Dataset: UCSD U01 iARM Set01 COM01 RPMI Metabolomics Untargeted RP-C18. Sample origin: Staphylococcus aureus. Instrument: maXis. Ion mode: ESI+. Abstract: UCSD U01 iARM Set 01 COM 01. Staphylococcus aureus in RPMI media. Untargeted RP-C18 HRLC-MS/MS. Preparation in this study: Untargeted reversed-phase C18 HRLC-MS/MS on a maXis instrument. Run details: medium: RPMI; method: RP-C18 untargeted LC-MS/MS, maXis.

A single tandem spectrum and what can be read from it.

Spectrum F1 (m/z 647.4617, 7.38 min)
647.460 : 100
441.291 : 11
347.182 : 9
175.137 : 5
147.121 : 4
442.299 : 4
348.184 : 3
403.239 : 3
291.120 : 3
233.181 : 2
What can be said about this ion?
C42H64O3P+; most likely C42H63O3P as [M+H]+. No structure assigned. Class: Benzene and substituted derivatives. Confidence 0.94.
Possible structures for C42H63O3P [M+H]+ (probability): Irgafos 168, CC(C)(C)c1ccc(OP(Oc2ccc(C(C)(C)C)cc2C(C)(C)C)Oc2ccc(C(C)(C)C)cc2C(C)(C)C)c(C(C)(C)C)c1: 0.17 | tris(3,5-ditert-butylphenyl) phosphite, CC(C)(C)c1cc(OP(Oc2cc(C(C)(C)C)cc(C(C)(C)C)c2)Oc2cc(C(C)(C)C)cc(C(C)(C)C)c2)cc(C(C)(C)C)c1: 0.05 | something else: 0.78
Peak formulas, by exact mass: 291.120: C23H15+ | 347.182: C27H23+ | 403.239: C24H36O3P+ | 647.460: precursor
